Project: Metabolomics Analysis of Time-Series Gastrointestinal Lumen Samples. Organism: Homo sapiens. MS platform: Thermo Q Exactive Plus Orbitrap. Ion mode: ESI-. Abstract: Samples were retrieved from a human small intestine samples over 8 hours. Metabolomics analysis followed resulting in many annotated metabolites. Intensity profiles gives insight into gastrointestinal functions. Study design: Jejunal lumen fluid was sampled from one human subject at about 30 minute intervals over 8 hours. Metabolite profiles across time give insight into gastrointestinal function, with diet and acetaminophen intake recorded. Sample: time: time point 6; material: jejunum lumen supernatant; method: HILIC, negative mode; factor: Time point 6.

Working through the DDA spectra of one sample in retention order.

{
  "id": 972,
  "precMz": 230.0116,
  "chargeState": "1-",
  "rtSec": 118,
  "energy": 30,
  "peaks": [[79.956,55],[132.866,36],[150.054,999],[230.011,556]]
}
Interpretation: Best structure, with high confidence: Paracetamol sulfate, CC(=O)Nc1ccc(OS(=O)(=O)O)cc1 (C8H9NO5S, [M-H]-).
Peak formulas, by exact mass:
150.054: C8H8NO2- from *Oc1ccc(NC(C)=O)cc1
230.011: C8H8NO5S- precursor
Structure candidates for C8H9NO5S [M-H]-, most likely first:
Paracetamol sulfate, CC(=O)Nc1ccc(OS(=O)(=O)O)cc1 (96%)
something else (4%)

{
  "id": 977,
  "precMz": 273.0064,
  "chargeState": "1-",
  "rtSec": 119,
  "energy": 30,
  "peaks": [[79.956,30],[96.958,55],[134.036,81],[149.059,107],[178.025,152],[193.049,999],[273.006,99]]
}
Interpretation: Likely formula C10H10O7S ([M-H]-, ion C10H9O7S-). Likely class: Cinnamic acids and derivatives.
Peak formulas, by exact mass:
96.958: HO4S-
149.059: C9H9O2-
193.049: C10H9O4-
273.006: C10H9O7S- precursor
Structure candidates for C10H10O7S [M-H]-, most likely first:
ferulic acid 4-sulfate, COc1cc(C=CC(=O)O)ccc1OS(=O)(=O)O (48%)
Isoferulic acid 3-sulfate, COc1ccc(C=CC(=O)O)cc1OS(=O)(=O)O (9%)
something else (43%)

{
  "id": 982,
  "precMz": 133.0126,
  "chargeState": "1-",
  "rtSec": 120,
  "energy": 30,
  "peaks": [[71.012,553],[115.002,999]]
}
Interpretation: The ion is C4H5O5-.
Peak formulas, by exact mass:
71.012: C3H3O2-
115.002: C4H3O4-

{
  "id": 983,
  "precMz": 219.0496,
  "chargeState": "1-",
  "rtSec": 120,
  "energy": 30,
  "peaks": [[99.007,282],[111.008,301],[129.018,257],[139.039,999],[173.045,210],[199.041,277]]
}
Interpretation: The ion is C8H11O7-.
Peak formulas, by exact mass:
99.007: C4H3O3-
111.008: C5H3O3-
129.018: C5H5O4-
139.039: C7H7O3-
173.045: C7H9O5-

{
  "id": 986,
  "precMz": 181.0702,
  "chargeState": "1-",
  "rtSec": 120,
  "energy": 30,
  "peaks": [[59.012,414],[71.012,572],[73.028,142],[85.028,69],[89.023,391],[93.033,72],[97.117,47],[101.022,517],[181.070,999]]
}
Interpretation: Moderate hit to Mannitol, OCC(O)C(O)C(O)C(O)CO; C6H14O6 as [M-H]-. The formula is firmer than the structure. (Organooxygen compounds).
Peak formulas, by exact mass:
59.012: C2H3O2-
71.012: C3H3O2-
73.028: C3H5O2-
89.023: C3H5O3-
101.022: C4H5O3-
181.070: C6H13O6- precursor

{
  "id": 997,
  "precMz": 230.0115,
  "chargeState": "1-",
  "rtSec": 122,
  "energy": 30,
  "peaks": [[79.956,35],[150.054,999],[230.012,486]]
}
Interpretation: Best structure, with high confidence: Paracetamol sulfate, CC(=O)Nc1ccc(OS(=O)(=O)O)cc1 (C8H9NO5S, [M-H]-).
Peak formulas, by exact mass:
150.054: C8H8NO2- from *Oc1ccc(NC(C)=O)cc1
230.012: C8H8NO5S- precursor
Structure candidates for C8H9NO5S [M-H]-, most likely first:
Paracetamol sulfate, CC(=O)Nc1ccc(OS(=O)(=O)O)cc1 (96%)
something else (4%)

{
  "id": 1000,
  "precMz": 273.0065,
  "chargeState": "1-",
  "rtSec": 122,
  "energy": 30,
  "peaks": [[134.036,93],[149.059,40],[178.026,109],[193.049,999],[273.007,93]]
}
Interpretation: Likely formula C10H10O7S ([M-H]-, ion C10H9O7S-). Likely class: Cinnamic acids and derivatives.
Peak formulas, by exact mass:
193.049: C10H9O4-
273.007: C10H9O7S- precursor
Structure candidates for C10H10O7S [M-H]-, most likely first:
ferulic acid 4-sulfate, COc1cc(C=CC(=O)O)ccc1OS(=O)(=O)O (48%)
Isoferulic acid 3-sulfate, COc1ccc(C=CC(=O)O)cc1OS(=O)(=O)O (9%)
something else (43%)

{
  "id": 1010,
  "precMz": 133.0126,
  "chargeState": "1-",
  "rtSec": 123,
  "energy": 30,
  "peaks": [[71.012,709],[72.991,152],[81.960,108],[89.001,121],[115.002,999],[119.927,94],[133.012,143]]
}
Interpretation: The ion is C4H5O5-.
Peak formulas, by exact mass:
71.012: C3H3O2-
72.991: C2HO3-
115.002: C4H3O4-
133.012: C4H5O5- precursor

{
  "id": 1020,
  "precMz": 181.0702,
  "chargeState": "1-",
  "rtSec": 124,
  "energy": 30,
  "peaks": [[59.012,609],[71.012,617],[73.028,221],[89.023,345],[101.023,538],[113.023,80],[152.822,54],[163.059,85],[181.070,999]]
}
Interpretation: [M-H]- of C6H14O6. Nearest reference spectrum Mannitol, OCC(O)C(O)C(O)C(O)CO; the fit is partial, so an isomer is as likely. (Organooxygen compounds).
Peak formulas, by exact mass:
59.012: C2H3O2-
71.012: C3H3O2-
73.028: C3H5O2-
89.023: C3H5O3-
101.023: C4H5O3-
181.070: C6H13O6- precursor

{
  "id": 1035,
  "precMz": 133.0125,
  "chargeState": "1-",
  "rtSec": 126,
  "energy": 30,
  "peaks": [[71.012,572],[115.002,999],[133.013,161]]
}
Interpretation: The ion is C4H5O5-.
Peak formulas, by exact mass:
71.012: C3H3O2-
115.002: C4H3O4-
133.013: C4H5O5- precursor

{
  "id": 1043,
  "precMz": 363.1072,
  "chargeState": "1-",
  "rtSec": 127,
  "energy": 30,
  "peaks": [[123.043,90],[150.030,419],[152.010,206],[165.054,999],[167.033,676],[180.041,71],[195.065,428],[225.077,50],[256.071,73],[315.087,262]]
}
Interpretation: The ion is C18H19O8-. Likely class: Benzene and substituted derivatives.
Peak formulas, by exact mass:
123.043: C7H7O2-
165.054: C9H9O3-
167.033: C8H7O4-
195.065: C10H11O4-
225.077: C11H13O5-
315.087: C17H15O6-

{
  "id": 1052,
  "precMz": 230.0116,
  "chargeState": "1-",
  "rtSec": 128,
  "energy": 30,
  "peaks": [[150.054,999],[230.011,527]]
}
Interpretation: Likely formula C8H9NO5S ([M-H]-, ion C8H8NO5S-).
Peak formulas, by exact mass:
150.054: C8H8NO2-
230.011: C8H8NO5S- precursor
Structure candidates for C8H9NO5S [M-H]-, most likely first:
Paracetamol sulfate, CC(=O)Nc1ccc(OS(=O)(=O)O)cc1 (14%)
something else (86%)

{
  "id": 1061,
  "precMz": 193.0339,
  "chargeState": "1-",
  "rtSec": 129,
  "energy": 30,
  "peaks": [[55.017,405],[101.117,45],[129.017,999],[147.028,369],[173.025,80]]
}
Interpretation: The ion is C6H9O7-.
Peak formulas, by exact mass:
55.017: C3H3O-
129.017: C5H5O4-
147.028: C5H7O5-

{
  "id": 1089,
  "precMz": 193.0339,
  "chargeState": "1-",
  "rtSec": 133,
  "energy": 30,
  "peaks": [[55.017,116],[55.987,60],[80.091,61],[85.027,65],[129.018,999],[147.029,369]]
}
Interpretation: The ion is C6H9O7-.
Peak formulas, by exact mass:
55.017: C3H3O-
85.027: C4H5O2-
129.018: C5H5O4-
147.029: C5H7O5-

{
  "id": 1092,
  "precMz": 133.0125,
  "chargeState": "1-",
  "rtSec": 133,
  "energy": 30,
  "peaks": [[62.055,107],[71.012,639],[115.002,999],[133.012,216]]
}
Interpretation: The ion is C4H5O5-.
Peak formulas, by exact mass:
71.012: C3H3O2-
115.002: C4H3O4-
133.012: C4H5O5- precursor

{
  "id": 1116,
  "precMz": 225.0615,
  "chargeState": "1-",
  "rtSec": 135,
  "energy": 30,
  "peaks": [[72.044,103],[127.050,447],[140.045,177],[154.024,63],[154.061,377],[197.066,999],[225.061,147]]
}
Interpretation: The ion is C8H9N4O4-. Likely class: Organonitrogen compounds.
Peak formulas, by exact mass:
72.044: C3H6NO-
127.050: C5H7N2O2-
140.045: C5H6N3O2-
154.024: C5H4N3O3-
154.061: C6H8N3O2-
197.066: C7H9N4O3-
225.061: C8H9N4O4- precursor

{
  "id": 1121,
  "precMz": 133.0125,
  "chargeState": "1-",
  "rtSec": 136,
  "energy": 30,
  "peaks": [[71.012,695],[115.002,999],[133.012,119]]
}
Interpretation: The ion is C4H5O5-.
Peak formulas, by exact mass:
71.012: C3H3O2-
115.002: C4H3O4-
133.012: C4H5O5- precursor

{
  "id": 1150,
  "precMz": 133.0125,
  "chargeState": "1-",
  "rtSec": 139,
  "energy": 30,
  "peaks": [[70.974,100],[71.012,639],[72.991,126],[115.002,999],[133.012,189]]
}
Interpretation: The ion is C4H5O5-.
Peak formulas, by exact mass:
71.012: C3H3O2-
72.991: C2HO3-
115.002: C4H3O4-
133.012: C4H5O5- precursor

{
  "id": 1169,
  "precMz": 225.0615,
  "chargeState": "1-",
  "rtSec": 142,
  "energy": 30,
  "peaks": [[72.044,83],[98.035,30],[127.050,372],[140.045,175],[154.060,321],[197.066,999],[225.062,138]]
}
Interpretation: The ion is C8H9N4O4-. Likely class: Organonitrogen compounds.
Peak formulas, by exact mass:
72.044: C3H6NO-
127.050: C5H7N2O2-
140.045: C5H6N3O2-
154.060: C6H8N3O2-
197.066: C7H9N4O3-
225.062: C8H9N4O4- precursor

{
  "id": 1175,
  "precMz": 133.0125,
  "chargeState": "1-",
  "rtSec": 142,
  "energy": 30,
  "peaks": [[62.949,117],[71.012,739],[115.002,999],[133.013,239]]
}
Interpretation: The ion is C4H5O5-.
Peak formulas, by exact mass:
71.012: C3H3O2-
115.002: C4H3O4-
133.013: C4H5O5- precursor

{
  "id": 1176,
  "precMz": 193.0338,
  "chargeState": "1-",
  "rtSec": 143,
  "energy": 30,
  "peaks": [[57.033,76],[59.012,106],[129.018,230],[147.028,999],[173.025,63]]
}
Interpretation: The ion is C6H9O7-.
Peak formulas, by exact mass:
57.033: C3H5O-
59.012: C2H3O2-
129.018: C5H5O4-
147.028: C5H7O5-

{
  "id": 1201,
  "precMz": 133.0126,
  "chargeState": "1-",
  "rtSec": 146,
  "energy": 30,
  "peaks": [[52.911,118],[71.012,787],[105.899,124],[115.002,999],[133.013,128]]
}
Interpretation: The ion is C4H5O5-.
Peak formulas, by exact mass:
71.012: C3H3O2-
115.002: C4H3O4-
133.013: C4H5O5- precursor

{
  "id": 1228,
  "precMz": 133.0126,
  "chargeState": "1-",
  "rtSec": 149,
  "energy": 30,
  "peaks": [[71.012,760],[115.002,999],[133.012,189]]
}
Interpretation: The ion is C4H5O5-.
Peak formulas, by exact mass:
71.012: C3H3O2-
115.002: C4H3O4-
133.012: C4H5O5- precursor

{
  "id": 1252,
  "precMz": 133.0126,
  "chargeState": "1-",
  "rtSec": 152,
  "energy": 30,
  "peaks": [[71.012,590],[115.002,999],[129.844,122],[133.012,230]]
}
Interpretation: The ion is C4H5O5-.
Peak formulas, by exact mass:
71.012: C3H3O2-
115.002: C4H3O4-
133.012: C4H5O5- precursor

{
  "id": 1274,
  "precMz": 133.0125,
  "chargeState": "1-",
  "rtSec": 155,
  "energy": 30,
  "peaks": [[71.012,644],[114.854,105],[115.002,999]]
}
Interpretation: The ion is C4H5O5-.
Peak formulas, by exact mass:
71.012: C3H3O2-
115.002: C4H3O4-

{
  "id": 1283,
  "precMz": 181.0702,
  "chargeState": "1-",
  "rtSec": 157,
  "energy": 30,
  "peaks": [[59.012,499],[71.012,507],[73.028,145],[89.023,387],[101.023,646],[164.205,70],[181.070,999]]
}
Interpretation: Formula C6H14O6, ion [M-H]-. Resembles Mannitol (OCC(O)C(O)C(O)C(O)CO) but not peak for peak; possibly an isomer. Compound class: Organic oxygen compounds > Organooxygen compounds.
Peak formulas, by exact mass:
59.012: C2H3O2-
71.012: C3H3O2-
73.028: C3H5O2-
89.023: C3H5O3-
101.023: C4H5O3-
181.070: C6H13O6- precursor

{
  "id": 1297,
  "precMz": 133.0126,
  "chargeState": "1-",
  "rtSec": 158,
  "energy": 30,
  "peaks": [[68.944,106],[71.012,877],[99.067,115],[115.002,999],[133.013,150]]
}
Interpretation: The ion is C4H5O5-.
Peak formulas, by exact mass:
71.012: C3H3O2-
115.002: C4H3O4-
133.013: C4H5O5- precursor

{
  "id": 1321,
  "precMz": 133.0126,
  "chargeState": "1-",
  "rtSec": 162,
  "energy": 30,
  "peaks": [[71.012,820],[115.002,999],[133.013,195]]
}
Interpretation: The ion is C4H5O5-.
Peak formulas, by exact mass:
71.012: C3H3O2-
115.002: C4H3O4-
133.013: C4H5O5- precursor

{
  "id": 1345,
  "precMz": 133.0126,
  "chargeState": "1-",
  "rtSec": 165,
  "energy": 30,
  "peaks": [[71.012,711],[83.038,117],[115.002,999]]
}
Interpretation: The ion is C4H5O5-.
Peak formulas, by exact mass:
71.012: C3H3O2-
115.002: C4H3O4-

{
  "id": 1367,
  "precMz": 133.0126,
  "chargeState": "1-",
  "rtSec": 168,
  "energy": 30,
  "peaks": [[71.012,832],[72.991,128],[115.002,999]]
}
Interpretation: The ion is C4H5O5-.
Peak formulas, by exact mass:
71.012: C3H3O2-
72.991: C2HO3-
115.002: C4H3O4-

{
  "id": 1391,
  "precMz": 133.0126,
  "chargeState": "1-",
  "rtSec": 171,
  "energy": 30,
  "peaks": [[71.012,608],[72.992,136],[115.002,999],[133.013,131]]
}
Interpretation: The ion is C4H5O5-.
Peak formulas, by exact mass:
71.012: C3H3O2-
72.992: C2HO3-
115.002: C4H3O4-
133.013: C4H5O5- precursor

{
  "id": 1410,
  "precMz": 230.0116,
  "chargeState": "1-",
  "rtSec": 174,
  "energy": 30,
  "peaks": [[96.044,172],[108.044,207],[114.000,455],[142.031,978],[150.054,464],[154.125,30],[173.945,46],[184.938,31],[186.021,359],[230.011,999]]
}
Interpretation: Likely formula C8H9NO5S ([M-H]-, ion C8H8NO5S-).
Peak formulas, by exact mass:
96.044: C5H6NO-
108.044: C6H6NO-
114.000: C4H4NOS-
142.031: C6H8NOS-
150.054: C8H8NO2-
186.021: C7H8NO3S-
230.011: C8H8NO5S- precursor
Structure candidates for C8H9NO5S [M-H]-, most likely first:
Paracetamol sulfate, CC(=O)Nc1ccc(OS(=O)(=O)O)cc1 (30%)
O=C(O)C1CSC2(C(=O)O)CCC(=O)N12 (4%)
something else (66%)

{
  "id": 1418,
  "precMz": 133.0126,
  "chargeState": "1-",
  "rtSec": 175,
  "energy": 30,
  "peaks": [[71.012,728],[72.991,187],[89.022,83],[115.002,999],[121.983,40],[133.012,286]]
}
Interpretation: The ion is C4H5O5-.
Peak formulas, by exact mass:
71.012: C3H3O2-
72.991: C2HO3-
89.022: C3H5O3-
115.002: C4H3O4-
133.012: C4H5O5- precursor

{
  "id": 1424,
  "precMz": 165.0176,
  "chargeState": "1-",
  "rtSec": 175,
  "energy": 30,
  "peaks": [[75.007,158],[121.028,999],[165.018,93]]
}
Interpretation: Likely formula C8H6O4 ([M-H]-, ion C8H5O4-).
Peak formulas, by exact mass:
121.028: C7H5O2-
165.018: C8H5O4- precursor

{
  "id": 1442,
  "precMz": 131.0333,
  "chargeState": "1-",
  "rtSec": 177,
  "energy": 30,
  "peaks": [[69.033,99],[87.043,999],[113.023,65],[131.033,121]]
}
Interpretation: The ion is C5H7O4-.
Peak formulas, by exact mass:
69.033: C4H5O-
87.043: C4H7O2-
113.023: C5H5O3-
131.033: C5H7O4- precursor

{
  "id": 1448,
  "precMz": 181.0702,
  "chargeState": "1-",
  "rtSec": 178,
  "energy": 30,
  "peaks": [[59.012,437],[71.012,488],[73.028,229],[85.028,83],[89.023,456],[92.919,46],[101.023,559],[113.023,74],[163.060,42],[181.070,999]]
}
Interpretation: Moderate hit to Mannitol, OCC(O)C(O)C(O)C(O)CO; C6H14O6 as [M-H]-. The formula is firmer than the structure. Compound class: Organooxygen compounds.
Peak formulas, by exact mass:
59.012: C2H3O2-
71.012: C3H3O2-
73.028: C3H5O2-
85.028: C4H5O2-
89.023: C3H5O3-
101.023: C4H5O3-
113.023: C5H5O3-
163.060: C6H11O5-
181.070: C6H13O6- precursor

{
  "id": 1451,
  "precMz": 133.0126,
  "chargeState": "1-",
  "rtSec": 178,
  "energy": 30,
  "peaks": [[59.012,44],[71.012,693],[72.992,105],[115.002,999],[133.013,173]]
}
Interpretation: The ion is C4H5O5-.
Peak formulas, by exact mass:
59.012: C2H3O2-
71.012: C3H3O2-
72.992: C2HO3-
115.002: C4H3O4-
133.013: C4H5O5- precursor

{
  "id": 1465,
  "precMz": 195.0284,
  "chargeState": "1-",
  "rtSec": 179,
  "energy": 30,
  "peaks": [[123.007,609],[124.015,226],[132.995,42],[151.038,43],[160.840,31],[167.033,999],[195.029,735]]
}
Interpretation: Likely formula C9H8O5 ([M-H]-, ion C9H7O5-).
Peak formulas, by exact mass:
151.038: C8H7O3-
167.033: C8H7O4-
195.029: C9H7O5- precursor
